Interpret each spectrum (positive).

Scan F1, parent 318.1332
318.1347:133[precursor] 300.1239:999[C17H18NO4+] 299.3162:128 290.1964:147 282.2784:117 275.1741:147 247.0836:323 236.0924:226[C12H14NO4+] 218.0816:607[C12H12NO3+] 173.9199:94 165.0428:118[C8H7NO3+•] 119.8799:84 113.0603:136[C6H9O2+] 109.1014:159[C8H13+] 109.0285:109[C6H5O2+] 106.0864:111[C4H12NO2+] 98.9848:117 95.0862:124[C7H11+] 85.1020:96[C6H13+] 81.0702:167[C6H9+] 71.0861:98[C5H11+] 69.0550:86 60.0451:383[C2H6NO+] 57.0707:93[C4H9+]
Assignment: Best formula C17H19NO5 as [M+H]+; not identified further. Retention time: 794 s.

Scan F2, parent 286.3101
286.3112:999[precursor] 268.3006:292[C18H38N+] 268.1184:28 262.8938:29 245.1296:48 244.1343:115 235.8954:27 226.1245:31 212.0563:36 205.0501:110 177.0914:24 159.1171:24 149.0974:29 147.1170:29 135.1172:43 120.0813:36 109.1016:31[C8H13+] 97.1019:25[C7H13+] 95.0863:35[C7H11+] 93.0705:27 85.1016:24[C6H13+] 83.0862:31[C6H11+] 81.0705:43[C6H9+] 71.0862:24[C5H11+] 69.0706:32[C5H9+] 67.0550:25[C5H7+] 62.0609:23[C2H8NO+] 57.0706:63[C4H9+]
Assignment: Composition C18H40NO+; not identified further. Retention time: 797 s.

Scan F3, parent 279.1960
261.2215:179 251.1433:156 243.2114:105 209.1539:123[C13H21O2+] 173.1330:149[C13H17+] 165.1278:129[C11H17O+] 163.1484:90[C12H19+] 151.1482:125[C11H19+] 149.1328:148[C11H17+] 147.1172:267[C11H15+] 137.1329:292[C10H17+] 135.1172:130[C10H15+] 133.1015:214[C10H13+] 123.1173:310[C9H15+] 121.1017:144[C9H13+] 113.0966:431[C7H13O+] 109.1017:444[C8H13+] 107.0861:123[C8H11+] 99.0810:350[C6H11O+] 95.0862:948[C7H11+] 93.0706:98[C7H9+] 85.1019:320[C6H13+] 83.0862:105[C6H11+] 81.0706:999[C6H9+] 71.0863:301[C5H11+] 69.0707:134[C5H9+] 67.0550:591[C5H7+] 57.0707:95[C4H9+]
Assignment: Composition C17H27O3+; not identified further. Retention time: 798 s.

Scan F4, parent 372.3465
372.3481:100[precursor] 355.3398:51 355.2675:153 354.3374:999[C22H44NO2+] 354.1343:67 336.3268:507[C22H42NO+] 326.1760:60 324.3276:47[C21H42NO+] 309.2596:48 257.1052:101 135.1173:56[C10H15+] 132.0662:46[C5H10NO3+] 130.0868:68[C6H12NO2+] 109.1022:65[C8H13+] 101.0604:53[C5H9O2+] 100.0768:41[C5H10NO+] 98.0604:44[C5H8NO+] 95.0864:75[C7H11+] 88.0765:44[C4H10NO+] 83.0864:60[C6H11+] 81.0705:99[C6H9+] 71.0862:62[C5H11+] 71.0499:43[C4H7O+] 69.0707:52[C5H9+] 57.0709:60[C4H9+]
Assignment: C22H46NO3+; most likely C22H45NO3 as [M+H]+. No structure assigned. Retention time: 794 s.

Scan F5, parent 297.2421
279.2333:436[C18H31O2+] 261.2221:194[C18H29O+] 243.2117:179[C18H27+] 181.1589:135[C12H21O+] 167.1437:132[C11H19O+] 165.1280:191[C11H17O+] 163.1485:196[C12H19+] 153.1279:117[C10H17O+] 149.1330:214[C11H17+] 147.1173:465[C11H15+] 135.1174:161[C10H15+] 133.1017:231[C10H13+] 123.1173:142[C9H15+] 121.1017:205[C9H13+] 113.0967:572[C7H13O+] 109.1018:243[C8H13+] 107.0861:156[C8H11+] 99.0811:999[C6H11O+] 97.1019:126[C7H13+] 95.0862:531[C7H11+] 93.0705:106[C7H9+] 85.1019:503[C6H13+] 83.0863:174[C6H11+] 81.0706:526[C6H9+] 71.0863:883[C5H11+] 69.0707:143[C5H9+] 67.0551:297[C5H7+] 57.0707:187[C4H9+]
Assignment: Composition C18H33O3+; not identified further. Retention time: 796 s.

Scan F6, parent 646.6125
607.1406:50 454.2978:50 397.2326:59 313.2712:59 282.2793:146 280.2639:102[C18H34NO+] 264.2688:999[C18H34N+] 262.2537:464[C18H32N+] 252.2690:181[C17H34N+] 250.2529:53 236.9478:196 231.9420:104 213.9689:105 213.9321:359 195.9203:103 193.2230:49 184.0740:67 156.9907:183 151.8964:49 120.0809:51[C8H10N+] 115.9642:196 109.1017:84[C8H13+] 95.0860:48[C7H11+] 86.0968:54 83.0862:74[C6H11+] 81.0702:72[C6H9+] 60.0453:57[C2H6NO+] 57.0704:51[C4H9+]
Assignment: Level 3: Cer 42:3;O2 | C42H79NO3 | [M+H]+. Retention time: 794 s.

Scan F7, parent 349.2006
349.1968:410 340.0990:57 304.1996:42 303.1967:999[C19H27O3+] 293.2119:71[C18H29O3+] 179.1436:198[C12H19O+] 137.0963:41[C9H13O+] 123.1171:40[C9H15+] 95.0863:47[C7H11+] 93.0705:59[C7H9+] 69.0706:41[C5H9+]
Assignment: C20H29O5+; most likely C20H28O5 as [M+H]+. No structure assigned. Retention time: 791 s.
Structure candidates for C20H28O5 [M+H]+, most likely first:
- 0.07 Gibberellin A53, C=C1CC23CC1(O)CCC2C1(C)CCCC(C)(C(=O)O)C1C3C(=O)O
- 0.05 CC1CCC2(C)C(C(=O)O)=CCCC2C1(C)CCc1cc(O)oc1O
- 0.04 C=C1CC23CC1CCC2C1(CO)CCCC(C)(C(=O)O)C1C3C(=O)O
- 0.84 something else

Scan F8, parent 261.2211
261.2216:999[precursor] 243.2119:315[C18H27+] 215.1802:147[C16H23+] 173.1330:95[C13H17+] 163.1483:92[C12H19+] 161.1332:72[C12H17+] 159.1181:55[C12H15+] 149.1335:86[C11H17+] 147.1171:201[C11H15+] 145.1017:68[C11H13+] 135.1172:118[C10H15+] 133.1015:142[C10H13+] 131.0858:68[C10H11+] 121.1017:104[C9H13+] 120.0813:124 119.0857:54[C9H11+] 109.1020:53[C8H13+] 107.0862:96[C8H11+] 105.0705:50[C8H9+] 99.0812:66[C6H11O+] 95.0862:108[C7H11+] 93.0706:107[C7H9+] 86.0972:79 81.0706:104[C6H9+] 71.0863:73[C5H11+] 70.0659:54 69.0706:51[C5H9+] 67.0549:60[C5H7+]
Assignment: Precursor ion composition C18H29O+; no structure assigned. Co-elutes with F5, which gives this ion as a fragment: possibly formed in the source. Retention time: 796 s.

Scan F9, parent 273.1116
273.1125:783[precursor] 255.2119:174 255.1769:94 255.1036:123[C16H15O3+] 245.1192:60[C15H17O3+] 231.1024:999[C14H15O3+] 213.0918:61[C14H13O2+] 203.1068:195[C13H15O2+] 189.1644:66 185.0967:57[C13H13O+] 175.1128:58[C12H15O+] 161.1334:85 159.1173:58[C12H15+] 155.9753:305 149.0603:101[C9H9O2+] 147.1172:113 145.1022:78[C11H13+] 137.9646:103 133.1018:70[C10H13+] 121.1014:64[C9H13+] 109.1020:70[C8H13+] 109.0286:53[C6H5O2+] 107.0866:110[C8H11+] 95.0861:108[C7H11+] 93.0704:87[C7H9+] 81.0708:67[C6H9+] 69.0706:68[C5H9+] 57.0708:69[C4H9+]
Assignment: Composition C16H17O4+; not identified further. Retention time: 794 s.

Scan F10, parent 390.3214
372.3114:160[C21H42NO4+] 354.3016:116[C21H40NO3+] 349.1450:55 344.3166:110[C20H42NO3+] 326.3061:198[C20H40NO2+] 324.2913:85[C20H38NO2+] 308.2960:70[C20H38NO+] 278.2127:164 232.0977:105 132.0661:999[C5H10NO3+] 126.0225:63 122.0969:57[C8H12N+] 104.0712:42[C4H10NO2+] 102.0556:135[C4H8NO2+] 95.0860:71[C7H11+] 90.0557:133[C3H8NO2+] 88.0765:120[C4H10NO+] 86.0608:310[C4H8NO+] 83.0861:62[C6H11+] 81.0705:62[C6H9+] 71.0862:45[C5H11+] 67.0552:48[C5H7+] 58.0660:55[C3H8N+] 57.0708:122[C4H9+]
Assignment: C21H44NO5+; most likely C21H43NO5 as [M+H]+. No structure assigned. Retention time: 793 s.
Structure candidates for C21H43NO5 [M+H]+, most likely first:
- 0.18 CCCCCCCCCCCCCCC(O)C(O)C(CO)NC(C)C(=O)O (in silico)
- 0.82 something else

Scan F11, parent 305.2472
305.2509:223[precursor] 287.2383:257[C20H31O+] 277.0867:634 249.0916:729 238.1239:497 221.0962:422 180.1021:312 179.1074:268[C11H15O2+] 171.0447:672 161.0969:493[C11H13O+] 149.1332:248[C11H17+] 147.1174:243[C11H15+] 137.1331:344[C10H17+] 135.1175:378[C10H15+] 133.1019:335[C10H13+] 123.1176:465[C9H15+] 121.1017:593[C9H13+] 119.0859:236[C9H11+] 109.1016:576[C8H13+] 107.0860:382[C8H11+] 95.0863:999[C7H11+] 93.0707:301[C7H9+] 83.0863:358[C6H11+] 81.0707:642[C6H9+] 81.0341:200[C5H5O+] 69.0708:657[C5H9+] 67.0549:227[C5H7+] 57.0708:298[C4H9+]
Assignment: Composition C20H33O2+; not identified further. Retention time: 793 s.

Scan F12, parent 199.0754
199.0758:999[precursor] 181.0977:103 181.0652:51[C13H9O+] 172.1123:47 171.0809:533[C12H11O+] 163.0870:46 158.0036:41 157.9750:37 154.0867:143 153.1017:82 153.0703:630[C12H9+] 151.0872:36 143.0860:527[C11H11+] 134.9725:44 131.0495:44[C9H7O+] 129.0704:64[C10H9+] 128.0625:186[C10H8+•] 125.0715:39 121.0288:97[C7H5O2+] 117.9601:166 116.9622:143 115.9647:55 115.0548:44[C9H7+] 105.0704:53 105.0341:447[C7H5O+] 103.0548:58[C8H7+] 74.0972:75 55.0187:184[C3H3O+]
Assignment: Composition C13H11O2+; not identified further. Retention time: 798 s.

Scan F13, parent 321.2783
303.3052:198 303.2335:212 299.0641:341 173.1328:187[C13H17+] 149.1328:264[C11H17+] 147.1175:250[C11H15+] 137.1329:228[C10H17+] 135.1177:371[C10H15+] 133.1015:326[C10H13+] 123.1174:431[C9H15+] 121.1016:638[C9H13+] 119.0861:197[C9H11+] 113.0602:270[C6H9O2+] 111.1173:201[C8H15+] 111.0808:258[C7H11O+] 109.1020:724[C8H13+] 107.0861:474[C8H11+] 97.1019:440[C7H13+] 95.0863:948[C7H11+] 93.0704:312[C7H9+] 87.0447:244[C4H7O2+] 83.0863:671[C6H11+] 81.0706:999[C6H9+] 71.0863:246[C5H11+] 69.0707:536[C5H9+] 67.0549:500[C5H7+] 57.0708:216[C4H9+] 55.0551:326[C4H7+]
Assignment: Composition C21H37O2+; not identified further. Retention time: 802 s.

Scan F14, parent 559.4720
559.4752:999[precursor] 541.4619:210 447.3497:92[C28H47O4+] 417.3743:91[C28H49O2+] 389.3439:98[C26H45O2+] 375.3280:116[C25H43O2+] 333.2796:145[C22H37O2+] 319.2630:133 305.2486:194[C20H33O2+] 291.2338:143[C19H31O2+] 279.2315:101 163.1487:102[C12H19+] 149.1332:107[C11H17+] 137.1327:111[C10H17+] 135.1176:107[C10H15+] 133.1016:104[C10H13+] 123.1169:122[C9H15+] 121.1016:125[C9H13+] 119.0861:94[C9H11+] 109.1018:173[C8H13+] 107.0862:117[C8H11+] 97.1020:157[C7H13+] 95.0863:249[C7H11+] 83.0862:202[C6H11+] 81.0706:269[C6H9+] 69.0707:187[C5H9+] 67.0550:128[C5H7+] 57.0706:111[C4H9+]
Assignment: Composition C36H63O4+; not identified further. Retention time: 796 s.

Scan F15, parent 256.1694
256.1701:999[precursor] 228.1756:79[C16H22N+] 214.1233:19[C14H16NO+] 203.1797:16 200.1076:394[C13H14NO+] 190.0006:21 188.1076:384[C12H14NO+] 172.1128:33[C12H14N+] 171.0813:22[C12H11O+] 143.0862:18[C11H11+] 110.0607:24[C6H8NO+] 109.1019:23[C8H13+] 97.1020:25[C7H13+] 95.0863:33[C7H11+] 83.0862:21[C6H11+] 81.0708:26[C6H9+] 69.0707:63[C5H9+] 57.0708:24[C4H9+]
Assignment: Composition C17H22NO+; not identified further. Retention time: 794 s.

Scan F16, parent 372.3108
372.3115:169[precursor] 354.3384:308 354.2988:600 336.2874:93 326.3050:333 324.2886:176 308.2957:320[C20H38NO+] 272.0728:160 240.0560:129 205.0170:145 201.0221:108 191.0011:152 189.0057:102 187.0067:215 185.0104:107 135.1164:104[C10H15+] 132.0660:999[C5H10NO3+] 121.1012:141[C9H13+] 109.1015:141[C8H13+] 107.0859:96[C8H11+] 102.0556:365[C4H8NO2+] 95.0861:206[C7H11+] 90.0557:255[C3H8NO2+] 86.0608:408[C4H8NO+] 83.0860:101[C6H11+] 81.0706:199[C6H9+] 74.0607:99[C3H8NO+] 67.0548:114[C5H7+]
Assignment: Composition C21H42NO4+; not identified further. Retention time: 798 s.

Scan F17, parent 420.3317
420.3328:599[precursor] 402.3224:253[C22H44NO5+] 384.3109:75 374.3284:174[C21H44NO4+] 366.3007:107[C22H40NO3+] 356.3167:219[C21H42NO3+] 354.3002:81 338.3068:54[C21H40NO2+] 326.3080:67 306.1373:69 221.2427:69 162.0766:999[C6H12NO4+] 155.0110:360 144.0657:87[C6H10NO3+] 132.0662:73[C5H10NO3+] 120.0659:141[C4H10NO3+] 118.0865:168[C5H12NO2+] 118.0503:78[C4H8NO3+] 116.0713:238[C5H10NO2+] 109.1018:76[C8H13+] 102.0555:81[C4H8NO2+] 95.0861:113[C7H11+] 88.0400:89[C3H6NO2+] 83.0861:59[C6H11+] 81.0705:73[C6H9+] 74.0606:77[C3H8NO+] 71.0863:148[C5H11+] 57.0707:119[C4H9+]
Assignment: C22H46NO6+; most likely C22H45NO6 as [M+H]+. No structure assigned. Retention time: 795 s.
Structure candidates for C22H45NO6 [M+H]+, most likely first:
- 0.18 CCCCCCCCCCCCCCC(O)C(O)C(CO)NC(C(=O)O)C(C)O (in silico)
- 0.82 something else

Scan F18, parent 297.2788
279.2691:643[C19H35O+] 279.2320:174 256.2646:512 222.0765:215 159.1168:146 149.1329:335[C11H17+] 147.1172:139[C11H15+] 135.1173:531[C10H15+] 125.0965:235[C8H13O+] 123.1177:302[C9H15+] 121.1017:493[C9H13+] 111.1173:194[C8H15+] 109.1019:601[C8H13+] 107.0863:380[C8H11+] 97.1019:498[C7H13+] 97.0652:190[C6H9O+] 95.0863:999[C7H11+] 93.0707:385[C7H9+] 87.0448:408[C4H7O2+] 85.1021:304[C6H13+] 83.0862:607[C6H11+] 81.0706:955[C6H9+] 71.0864:605[C5H11+] 69.0707:700[C5H9+] 67.0550:529[C5H7+] 57.0707:772[C4H9+] 57.0343:195[C3H5O+] 55.0551:243[C4H7+]
Assignment: Composition C19H37O2+; not identified further. Retention time: 792 s.

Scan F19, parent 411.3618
411.3636:999[precursor] 371.1734:757 370.1762:238 270.0765:143 241.0741:160 231.2115:216[C17H27+] 203.1799:439[C15H23+] 203.0218:177 191.1797:232[C14H23+] 189.1641:448[C14H21+] 189.0061:204 187.1487:160[C14H19+] 185.0111:188 177.1642:336[C13H21+] 175.1488:274[C13H19+] 163.1486:888[C12H19+] 161.1331:222[C12H17+] 149.1328:504[C11H17+] 147.1170:144[C11H15+] 135.1172:316[C10H15+] 133.1017:147[C10H13+] 123.1171:198[C9H15+] 121.1016:391[C9H13+] 109.1018:432[C8H13+] 107.0862:344[C8H11+] 95.0862:856[C7H11+] 83.0863:319[C6H11+] 81.0706:253[C6H9+]
Assignment: Composition C29H47O+; not identified further. Retention time: 796 s.

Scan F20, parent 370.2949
353.3236:921 352.2840:330 322.2762:606[C20H36NO2+] 299.1407:416 296.3328:295 244.2148:240 216.1818:226 175.1489:274[C13H19+] 162.1364:532 161.1333:589[C12H17+] 148.1208:393 147.1175:665[C11H15+] 136.1205:256 135.1173:596[C10H15+] 123.1171:527[C9H15+] 121.1014:245[C9H13+] 111.1173:394[C8H15+] 110.1050:252 109.1016:665[C8H13+] 97.1018:465[C7H13+] 95.0862:999[C7H11+] 85.1017:257[C6H13+] 83.0864:620[C6H11+] 81.0706:773[C6H9+] 71.0864:498[C5H11+] 69.0709:407[C5H9+] 67.0549:235[C5H7+] 57.0708:643[C4H9+]
Assignment: Composition C21H40NO4+; not identified further. Retention time: 792 s.

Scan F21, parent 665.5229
524.5049:999[C33H66NO3+] 506.4958:82[C33H64NO2+] 312.2915:140[C19H38NO2+] 282.2798:67[C18H36NO+] 264.2690:63[C18H34N+] 184.0739:47[C5H15NO4P+] 109.1017:57[C8H13+] 95.0861:69[C7H11+] 83.0865:44[C6H11+] 81.0707:66[C6H9+] 60.0452:136[C2H6NO+]
Assignment: C35H74N2O7P+; most likely C35H73N2O7P as [M+H]+. No structure assigned. Class: Organic phosphoric acids and derivatives. Retention time: 798 s.

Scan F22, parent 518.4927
500.4820:152 368.4144:49 284.1982:45 280.2644:186[C18H34NO+] 267.9552:43 264.2691:999[C18H34N+] 263.2581:79 262.2535:848[C18H32N+] 252.2677:122 250.2537:123[C17H32N+] 236.2401:72 195.0030:73 184.0740:285 160.1698:51[C9H22NO+] 121.1022:94[C9H13+] 109.1020:91[C8H13+] 104.1076:89[C5H14NO+] 97.1020:57[C7H13+] 95.0861:121[C7H11+] 93.0703:58[C7H9+] 83.0864:51[C6H11+] 81.0704:95[C6H9+] 71.0865:45[C5H11+] 67.0553:69[C5H7+] 56.0495:46[C3H6N+]
Assignment: Composition C34H64NO2+; not identified further. Another ion of the same compound would help confirm this. Retention time: 796 s.

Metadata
Source given for the study: cereal vinegar sediment (food)
MS platform: Q Exactive HF-X
Run details: extract: 80% methanol; method: positive mode, HSS T3, Q Exactive HF-X; material: cereal vinegar sediment
Project: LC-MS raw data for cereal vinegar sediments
